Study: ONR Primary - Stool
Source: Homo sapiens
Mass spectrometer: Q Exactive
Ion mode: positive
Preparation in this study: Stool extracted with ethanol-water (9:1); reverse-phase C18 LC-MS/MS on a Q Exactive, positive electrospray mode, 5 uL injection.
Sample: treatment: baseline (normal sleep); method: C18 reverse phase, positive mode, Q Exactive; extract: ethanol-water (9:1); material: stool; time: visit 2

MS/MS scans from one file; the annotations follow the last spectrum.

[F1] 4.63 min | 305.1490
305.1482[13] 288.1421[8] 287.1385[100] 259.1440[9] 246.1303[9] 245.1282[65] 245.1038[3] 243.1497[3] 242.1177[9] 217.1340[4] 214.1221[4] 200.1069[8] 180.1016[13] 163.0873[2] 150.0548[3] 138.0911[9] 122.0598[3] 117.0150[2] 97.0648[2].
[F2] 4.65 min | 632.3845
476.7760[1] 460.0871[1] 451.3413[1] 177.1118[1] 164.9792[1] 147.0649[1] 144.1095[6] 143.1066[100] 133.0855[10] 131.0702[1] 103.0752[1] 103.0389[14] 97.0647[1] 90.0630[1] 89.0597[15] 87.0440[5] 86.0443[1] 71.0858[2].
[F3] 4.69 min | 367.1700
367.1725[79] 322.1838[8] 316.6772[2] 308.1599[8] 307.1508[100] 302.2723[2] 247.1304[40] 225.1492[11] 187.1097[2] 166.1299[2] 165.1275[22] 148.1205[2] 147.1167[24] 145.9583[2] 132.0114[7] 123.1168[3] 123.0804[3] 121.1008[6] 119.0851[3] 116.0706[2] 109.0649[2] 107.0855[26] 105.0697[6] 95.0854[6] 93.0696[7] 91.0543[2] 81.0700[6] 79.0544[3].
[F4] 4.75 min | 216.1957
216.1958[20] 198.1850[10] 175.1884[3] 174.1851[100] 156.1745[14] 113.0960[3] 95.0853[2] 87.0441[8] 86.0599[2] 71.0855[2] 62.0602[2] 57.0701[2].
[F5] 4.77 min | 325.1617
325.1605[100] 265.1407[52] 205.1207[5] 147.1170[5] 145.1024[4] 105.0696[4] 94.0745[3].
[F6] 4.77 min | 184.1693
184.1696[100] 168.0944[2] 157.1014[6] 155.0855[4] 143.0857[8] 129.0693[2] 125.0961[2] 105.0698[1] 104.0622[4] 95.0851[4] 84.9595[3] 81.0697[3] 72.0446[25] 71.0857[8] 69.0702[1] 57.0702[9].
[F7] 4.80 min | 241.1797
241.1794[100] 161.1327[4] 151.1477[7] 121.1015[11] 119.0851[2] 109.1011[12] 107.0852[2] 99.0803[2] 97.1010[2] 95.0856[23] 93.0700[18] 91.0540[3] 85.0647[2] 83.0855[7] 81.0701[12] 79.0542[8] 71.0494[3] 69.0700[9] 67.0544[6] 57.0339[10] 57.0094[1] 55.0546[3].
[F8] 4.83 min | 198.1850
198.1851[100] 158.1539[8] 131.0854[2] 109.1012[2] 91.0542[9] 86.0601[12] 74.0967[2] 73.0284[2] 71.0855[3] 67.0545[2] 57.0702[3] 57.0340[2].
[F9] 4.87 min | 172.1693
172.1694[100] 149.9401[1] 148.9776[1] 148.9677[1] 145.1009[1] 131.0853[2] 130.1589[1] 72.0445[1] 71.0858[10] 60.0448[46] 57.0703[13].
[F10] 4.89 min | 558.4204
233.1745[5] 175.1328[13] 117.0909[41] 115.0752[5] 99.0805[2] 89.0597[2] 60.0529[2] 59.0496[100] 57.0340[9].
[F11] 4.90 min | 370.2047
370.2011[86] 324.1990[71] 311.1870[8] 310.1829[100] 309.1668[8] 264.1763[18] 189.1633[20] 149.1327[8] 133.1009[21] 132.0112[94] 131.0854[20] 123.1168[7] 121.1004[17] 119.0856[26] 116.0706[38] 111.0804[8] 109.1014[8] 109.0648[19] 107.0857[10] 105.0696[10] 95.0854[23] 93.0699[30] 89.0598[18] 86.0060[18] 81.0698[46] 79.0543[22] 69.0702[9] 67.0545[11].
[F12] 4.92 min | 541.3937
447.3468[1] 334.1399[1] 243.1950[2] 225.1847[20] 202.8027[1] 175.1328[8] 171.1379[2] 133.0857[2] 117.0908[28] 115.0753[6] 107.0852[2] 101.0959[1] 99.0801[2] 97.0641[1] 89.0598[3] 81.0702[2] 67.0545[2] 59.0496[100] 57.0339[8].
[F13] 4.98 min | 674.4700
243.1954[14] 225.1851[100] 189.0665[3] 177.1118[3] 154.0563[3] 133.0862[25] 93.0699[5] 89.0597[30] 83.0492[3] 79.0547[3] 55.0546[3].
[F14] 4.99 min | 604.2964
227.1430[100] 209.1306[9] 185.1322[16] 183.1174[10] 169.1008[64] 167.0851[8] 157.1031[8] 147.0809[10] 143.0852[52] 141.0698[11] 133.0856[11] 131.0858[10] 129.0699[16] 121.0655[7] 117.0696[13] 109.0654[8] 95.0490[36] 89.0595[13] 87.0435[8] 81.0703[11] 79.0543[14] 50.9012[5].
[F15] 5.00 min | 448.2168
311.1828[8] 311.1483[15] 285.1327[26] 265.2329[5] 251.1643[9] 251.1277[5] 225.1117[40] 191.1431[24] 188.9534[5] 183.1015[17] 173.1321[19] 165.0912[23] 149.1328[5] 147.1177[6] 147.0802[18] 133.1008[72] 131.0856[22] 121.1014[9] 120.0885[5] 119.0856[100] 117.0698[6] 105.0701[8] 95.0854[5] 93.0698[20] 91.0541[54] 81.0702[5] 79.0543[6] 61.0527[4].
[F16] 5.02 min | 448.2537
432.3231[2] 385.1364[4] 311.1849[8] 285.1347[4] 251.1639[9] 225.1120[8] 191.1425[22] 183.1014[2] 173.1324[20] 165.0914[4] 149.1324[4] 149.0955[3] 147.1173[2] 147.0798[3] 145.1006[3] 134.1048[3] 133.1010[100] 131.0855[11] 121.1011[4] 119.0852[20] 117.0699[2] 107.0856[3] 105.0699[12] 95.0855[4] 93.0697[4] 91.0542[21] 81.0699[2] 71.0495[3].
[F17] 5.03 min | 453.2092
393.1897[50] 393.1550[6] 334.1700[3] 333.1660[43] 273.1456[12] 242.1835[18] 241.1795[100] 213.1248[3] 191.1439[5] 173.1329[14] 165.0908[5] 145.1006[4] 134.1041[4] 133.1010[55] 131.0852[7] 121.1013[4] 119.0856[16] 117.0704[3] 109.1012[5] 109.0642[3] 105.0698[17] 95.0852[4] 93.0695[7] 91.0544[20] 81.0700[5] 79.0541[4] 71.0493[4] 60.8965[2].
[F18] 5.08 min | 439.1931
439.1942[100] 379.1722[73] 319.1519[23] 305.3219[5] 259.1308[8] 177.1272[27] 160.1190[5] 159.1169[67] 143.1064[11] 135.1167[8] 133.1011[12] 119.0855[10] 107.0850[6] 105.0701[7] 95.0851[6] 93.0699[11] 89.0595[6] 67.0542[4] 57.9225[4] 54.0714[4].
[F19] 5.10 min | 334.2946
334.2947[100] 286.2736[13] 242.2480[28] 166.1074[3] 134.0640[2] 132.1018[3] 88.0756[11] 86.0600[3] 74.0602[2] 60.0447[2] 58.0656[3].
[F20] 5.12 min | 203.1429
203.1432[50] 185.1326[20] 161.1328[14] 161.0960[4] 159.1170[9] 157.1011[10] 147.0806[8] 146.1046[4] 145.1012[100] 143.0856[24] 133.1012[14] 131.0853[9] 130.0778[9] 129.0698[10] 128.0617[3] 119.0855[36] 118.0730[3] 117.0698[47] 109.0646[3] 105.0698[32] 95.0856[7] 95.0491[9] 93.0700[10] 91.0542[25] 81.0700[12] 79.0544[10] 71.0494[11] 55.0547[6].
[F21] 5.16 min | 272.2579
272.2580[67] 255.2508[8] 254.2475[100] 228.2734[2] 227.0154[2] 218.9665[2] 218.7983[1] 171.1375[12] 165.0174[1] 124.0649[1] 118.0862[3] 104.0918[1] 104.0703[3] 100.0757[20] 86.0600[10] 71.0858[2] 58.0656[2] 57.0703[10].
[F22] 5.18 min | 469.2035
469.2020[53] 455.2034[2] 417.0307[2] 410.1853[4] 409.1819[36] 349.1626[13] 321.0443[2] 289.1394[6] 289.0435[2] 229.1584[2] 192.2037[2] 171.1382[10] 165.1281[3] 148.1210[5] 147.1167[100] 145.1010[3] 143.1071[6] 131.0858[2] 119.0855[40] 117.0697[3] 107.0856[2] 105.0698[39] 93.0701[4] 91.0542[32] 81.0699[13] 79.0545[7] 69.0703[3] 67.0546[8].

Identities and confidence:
F1 (305.1490): Likely formula C16H20N2O4 ([M+H]+, ion C16H21N2O4+). Likely class: Pyrrolines.
Peak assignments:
  m/z 138.0911 C8H12NO+
  m/z 180.1016 C10H14NO2+
  m/z 200.1069 C13H14NO+
  m/z 217.1340 C13H17N2O+ (C3H4O3 lost)
  m/z 242.1177 C15H16NO2+ (CH5NO2 lost)
  m/z 245.1282 C14H17N2O2+ (C2H4O2 lost)
  m/z 259.1440 C15H19N2O2+ (CH2O2 lost)
  m/z 287.1385 C16H19N2O3+ (H2O lost)
  m/z 305.1482 C16H21N2O4+ precursor
Candidates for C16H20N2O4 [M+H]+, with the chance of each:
  CCC1=C(C=C2NC(=O)C(CCC(=O)O)=C2C)NC(=O)C1C, p=9%
  CCC1C(=O)NC(C=C2NC(=O)C(CCC(=O)O)=C2C)=C1C, p=9%
  something else, p=82%
F2 (632.3845): Likely formula C28H54O14 ([M+NH4]+, ion C28H58NO14+). Likely class: Carboxylic acids and derivatives. Confidence 0.97.
Peak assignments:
  m/z 87.0440 C4H7O2+
  m/z 89.0597 C4H9O2+
  m/z 103.0389 C4H7O3+
  m/z 143.1066 C8H15O2+
Candidates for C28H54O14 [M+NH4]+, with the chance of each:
  CCCCCC(=O)OCCOCCOCCOCCOCCOCCOCCOCCOCCOCCOCC(=O)O, p=48%
  something else, p=52%
F3 (367.1700): Likely formula C17H28O7 ([M+Na]+, ion C17H28NaO7+). Likely class: Carboxylic acids and derivatives. Confidence 0.96.
Peak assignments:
  m/z 81.0700 C6H9+
  m/z 93.0696 C7H9+
  m/z 95.0854 C7H11+
  m/z 105.0697 C8H9+
  m/z 107.0855 C8H11+
  m/z 121.1008 C9H13+
  m/z 147.1167 C11H15+
  m/z 165.1275 C11H17O+
  m/z 225.1492 C13H21O3+
  m/z 247.1304 C13H20NaO3+
  m/z 307.1508 C15H24NaO5+ (C2H4O2 lost)
  m/z 367.1725 C17H28NaO7+ precursor
F4 (216.1957): Ion formula C12H26NO2+; adduct and structure open. Likely class: Carboxylic acids and derivatives. Confidence 1.00.
Peak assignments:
  m/z 87.0441 C4H7O2+
  m/z 156.1745 C10H22N+ (C2H4O2 lost)
  m/z 174.1851 C10H24NO+ (C2H2O lost)
  m/z 198.1850 C12H24NO+ (H2O lost)
  m/z 216.1958 C12H26NO2+ precursor
F5 (325.1617): Ion formula C15H26NaO6+; adduct and structure open.
Peak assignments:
  m/z 105.0696 C8H9+
  m/z 147.1170 C11H15+
  m/z 205.1207 C11H18NaO2+
  m/z 265.1407 C13H22NaO4+ (C2H4O2 lost)
  m/z 325.1605 C15H26NaO6+ precursor
F6 (184.1693): Likely formula C11H21NO ([M+H]+, ion C11H22NO+). Confidence 0.98.
Peak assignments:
  m/z 57.0702 C4H9+
  m/z 69.0702 C5H9+
  m/z 71.0857 C5H11+
  m/z 72.0446 C3H6NO+
  m/z 81.0697 C6H9+
  m/z 95.0851 C7H11+ (C4H11NO lost)
  m/z 125.0961 C8H13O+ (C3H9N lost)
  m/z 184.1696 C11H22NO+ precursor
Candidates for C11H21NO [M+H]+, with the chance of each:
  1-octylazetidin-2-one, CCCCCCCCN1CCC1=O, p=34%
  3-octoxypropanenitrile, CCCCCCCCOCCC#N, p=8%
  3-(2-ethylhexoxy)propanenitrile, CCCCC(CC)COCCC#N, p=7%
  something else, p=51%
F7 (241.1797): Ion formula C14H25O3+; adduct and structure open.
Peak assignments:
  m/z 55.0546 C4H7+
  m/z 57.0339 C3H5O+
  m/z 67.0544 C5H7+
  m/z 69.0700 C5H9+
  m/z 71.0494 C4H7O+
  m/z 79.0542 C6H7+
  m/z 81.0701 C6H9+
  m/z 83.0855 C6H11+
  m/z 85.0647 C5H9O+
  m/z 91.0540 C7H7+
  m/z 93.0700 C7H9+
  m/z 95.0856 C7H11+
  m/z 97.1010 C7H13+
  m/z 99.0803 C6H11O+
  m/z 107.0852 C8H11+
  m/z 109.1011 C8H13+
  m/z 119.0851 C9H11+
  m/z 121.1015 C9H13+
  m/z 151.1477 C11H19+ (C3H6O3 lost)
  m/z 161.1327 C12H17+ (C2H8O3 lost)
  m/z 241.1794 C14H25O3+ precursor
F8 (198.1850): Ion formula C12H24NO+; adduct and structure open.
Peak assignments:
  m/z 57.0340 C3H5O+
  m/z 57.0702 C4H9+
  m/z 67.0545 C5H7+
  m/z 71.0855 C5H11+
  m/z 74.0967 C4H12N+
  m/z 86.0601 C4H8NO+
  m/z 91.0542 C7H7+
  m/z 109.1012 C8H13+ (C4H11NO lost)
  m/z 158.1539 C9H20NO+ (C3H4 lost)
  m/z 198.1851 C12H24NO+ precursor
Candidates, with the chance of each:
  N-Octyl-2-pyrrolidone, CCCCCCCCN1CCCC1=O as [M+H]+, p=34%
  CCCCCC(CC)NCCCC(=O)O as [M+H-H2O]+, p=11%
  4-(octylamino)butanoic acid, CCCCCCCCNCCCC(=O)O as [M+H-H2O]+, p=4%
  octyl 4-aminobutanoate, CCCCCCCCOC(=O)CCCN as [M+H-H2O]+, p=3%
  something else, p=48%
F9 (172.1693): Likely formula C10H21NO ([M+H]+, ion C10H22NO+). Confidence 0.95.
Peak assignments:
  m/z 57.0703 C4H9+
  m/z 60.0448 C2H6NO+
  m/z 71.0858 C5H11+
  m/z 172.1694 C10H22NO+ precursor
Candidates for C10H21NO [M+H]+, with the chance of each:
  N-octan-3-ylacetamide, CCCCCC(CC)NC(C)=O, p=10%
  something else, p=90%
F10 (558.4204): [M+NH4]+ of C27H56O10: PPG (9), CC(O)COC(C)COC(C)COC(C)COC(C)COC(C)COC(C)COC(C)COC(C)CO. Likely class: Organooxygen compounds.
Peak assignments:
  m/z 57.0340 C3H5O+
  m/z 59.0496 C3H7O+
  m/z 115.0752 C6H11O2+
  m/z 117.0909 C6H13O2+
  m/z 175.1328 C9H19O3+
  m/z 233.1745 C12H25O4+
Candidates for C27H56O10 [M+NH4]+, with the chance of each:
  PPG (9), CC(O)COC(C)COC(C)COC(C)COC(C)COC(C)COC(C)COC(C)COC(C)CO, p=97%
  something else, p=3%
F11 (370.2047): Unknown.
F12 (541.3937): PPG (9), C27H56O10, [M+H]+, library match (level 2). SMILES CC(O)COC(C)COC(C)COC(C)COC(C)COC(C)COC(C)COC(C)COC(C)CO. Class: Organooxygen compounds.
Peak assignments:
  m/z 57.0339 C3H5O+
  m/z 59.0496 C3H7O+
  m/z 99.0801 C6H11O+
  m/z 101.0959 C6H13O+
  m/z 115.0753 C6H11O2+
  m/z 117.0908 C6H13O2+
  m/z 175.1328 C9H19O3+
F13 (674.4700): Likely formula C32H64O13 ([M+NH4]+, ion C32H68NO13+). Likely class: Fatty Acyls. Confidence 0.96.
Peak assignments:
  m/z 89.0597 C4H9O2+
  m/z 93.0699 C7H9+
  m/z 225.1851 C14H25O2+
  m/z 243.1954 C14H27O3+
Candidates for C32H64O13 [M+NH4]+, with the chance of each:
  O=C(CCCCCCCCCCCO)OCCOCCOCCOCCOCCOCCOCCOCCOCCOCCO (in silico), p=12%
  O=C(O)CCCCCCCCCCCOCCOCCOCCOCCOCCOCCOCCOCCOCCOCCO (in silico), p=3%
  something else, p=85%
F14 (604.2964): Likely formula C28H42O13 ([M+NH4]+, ion C28H46NO13+). Confidence 0.95.
Peak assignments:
  m/z 79.0543 C6H7+
  m/z 81.0703 C6H9+
  m/z 87.0435 C4H7O2+
  m/z 89.0595 C4H9O2+
  m/z 95.0490 C6H7O+
  m/z 109.0654 C7H9O+
  m/z 117.0696 C9H9+
  m/z 121.0655 C8H9O+
  m/z 129.0699 C10H9+
  m/z 131.0858 C10H11+
  m/z 141.0698 C11H9+
  m/z 143.0852 C11H11+
  m/z 147.0809 C10H11O+
  m/z 167.0851 C13H11+
  m/z 169.1008 C13H13+
  m/z 183.1174 C14H15+
  m/z 185.1322 C14H17+
  m/z 227.1430 C16H19O+
F15 (448.2168): Likely formula C20H30O10 ([M+NH4]+, ion C20H34NO10+).
Peak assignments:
  m/z 79.0543 C6H7+
  m/z 81.0702 C6H9+
  m/z 91.0541 C7H7+
  m/z 93.0698 C7H9+
  m/z 95.0854 C7H11+
  m/z 105.0701 C8H9+
  m/z 117.0698 C9H9+
  m/z 119.0856 C9H11+
  m/z 121.1014 C9H13+
  m/z 131.0856 C10H11+
  m/z 147.0802 C10H11O+
  m/z 147.1177 C11H15+
  m/z 149.1328 C11H17+
  m/z 165.0912 C10H13O2+
  m/z 173.1321 C13H17+
  m/z 183.1015 C10H15O3+
  m/z 191.1431 C13H19O+
  m/z 225.1117 C12H17O4+
  m/z 251.1277 C14H19O4+
  m/z 251.1643 C15H23O3+
  m/z 285.1327 C14H21O6+
  m/z 311.1483 C16H23O6+
Candidates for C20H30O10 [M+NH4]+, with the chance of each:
  CC(=O)OC(C)CC(CC(CC1CC(OC(C)=O)CC(=O)O1)OC(C)=O)OC(C)=O, p=29%
  CC(=O)OCC1C(COC(C)=O)C(COC(C)=O)C(COC(C)=O)C1COC(C)=O, p=3%
  something else, p=68%
F16 (448.2537): Likely formula C21H34O9 ([M+NH4]+, ion C21H38NO9+). Confidence 0.96.
Peak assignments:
  m/z 91.0542 C7H7+
  m/z 95.0855 C7H11+
  m/z 105.0699 C8H9+
  m/z 119.0852 C9H11+
  m/z 131.0855 C10H11+
  m/z 173.1324 C13H17+
  m/z 191.1425 C13H19O+
  m/z 225.1120 C12H17O4+
  m/z 251.1639 C15H23O3+
  m/z 311.1849 C17H27O5+
F17 (453.2092): Likely formula C21H34O9 ([M+Na]+, ion C21H34NaO9+). Another ion of the same compound would help confirm this. Confidence 0.90.
Peak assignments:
  m/z 71.0493 C4H7O+
  m/z 81.0700 C6H9+
  m/z 91.0544 C7H7+
  m/z 93.0695 C7H9+
  m/z 105.0698 C8H9+
  m/z 109.1012 C8H13+
  m/z 119.0856 C9H11+
  m/z 131.0852 C10H11+
  m/z 165.0908 C10H13O2+
  m/z 173.1329 C13H17+
  m/z 191.1439 C13H19O+
  m/z 241.1795 C14H25O3+
  m/z 273.1456 C15H22NaO3+
  m/z 333.1660 C17H26NaO5+
F18 (439.1931): Likely formula C20H32O9 ([M+Na]+, ion C20H32NaO9+). Likely class: Carboxylic acids and derivatives. Confidence 0.94.
Peak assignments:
  m/z 67.0542 C5H7+
  m/z 89.0595 C4H9O2+
  m/z 93.0699 C7H9+
  m/z 95.0851 C7H11+
  m/z 105.0701 C8H9+
  m/z 107.0850 C8H11+
  m/z 119.0855 C9H11+
  m/z 135.1167 C10H15+
  m/z 143.1064 C8H15O2+
  m/z 159.1169 C12H15+
  m/z 177.1272 C12H17O+
  m/z 259.1308 C14H20NaO3+
  m/z 319.1519 C16H24NaO5+
  m/z 379.1722 C18H28NaO7+ (C2H4O2 lost)
  m/z 439.1942 C20H32NaO9+ precursor
F19 (334.2946): Ion formula C18H40NO4+; adduct and structure open. Likely class: Organonitrogen compounds.
Peak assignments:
  m/z 58.0656 C3H8N+
  m/z 60.0447 C2H6NO+
  m/z 74.0602 C3H8NO+
  m/z 86.0600 C4H8NO+
  m/z 88.0756 C4H10NO+
  m/z 132.1018 C6H14NO2+
  m/z 166.1074 C6H16NO4+
  m/z 242.2480 C15H32NO+ (C3H8O3 lost)
  m/z 286.2736 C17H36NO2+ (CH4O2 lost)
  m/z 334.2947 C18H40NO4+ precursor
F20 (203.1429): Ion formula C14H19O+; adduct and structure open.
Peak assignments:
  m/z 55.0547 C4H7+
  m/z 71.0494 C4H7O+
  m/z 79.0544 C6H7+
  m/z 81.0700 C6H9+
  m/z 91.0542 C7H7+
  m/z 93.0700 C7H9+
  m/z 95.0491 C6H7O+
  m/z 95.0856 C7H11+
  m/z 105.0698 C8H9+ (C6H10O lost)
  m/z 117.0698 C9H9+ (C5H10O lost)
  m/z 119.0855 C9H11+ (C5H8O lost)
  m/z 129.0698 C10H9+ (C4H10O lost)
  m/z 131.0853 C10H11+ (C4H8O lost)
  m/z 143.0856 C11H11+ (C3H8O lost)
  m/z 145.1012 C11H13+ (C3H6O lost)
  m/z 147.0806 C10H11O+ (C4H8 lost)
  m/z 157.1011 C12H13+ (C2H6O lost)
  m/z 159.1170 C12H15+ (C2H4O lost)
  m/z 161.1328 C12H17+ (C2H2O lost)
  m/z 185.1326 C14H17+ (H2O lost)
  m/z 203.1432 C14H19O+ precursor
F21 (272.2579): Ion formula C16H34NO2+; adduct and structure open. Possibly formed in the source. Confidence 1.00.
Peak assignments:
  m/z 57.0703 C4H9+
  m/z 86.0600 C4H8NO+
  m/z 100.0757 C5H10NO+
  m/z 171.1375 C10H19O2+
  m/z 254.2475 C16H32NO+ (H2O lost)
  m/z 272.2580 C16H34NO2+ precursor
F22 (469.2035): Likely formula C21H34O10 ([M+Na]+, ion C21H34NaO10+). Likely class: Carboxylic acids and derivatives.
Peak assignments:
  m/z 67.0546 C5H7+
  m/z 79.0545 C6H7+
  m/z 81.0699 C6H9+
  m/z 91.0542 C7H7+
  m/z 105.0698 C8H9+
  m/z 119.0855 C9H11+
  m/z 143.1071 C8H15O2+
  m/z 147.1167 C11H15+
  m/z 171.1382 C10H19O2+
  m/z 349.1626 C17H26NaO6+
  m/z 409.1819 C19H30NaO8+ (C2H4O2 lost)
  m/z 469.2020 C21H34NaO10+ precursor
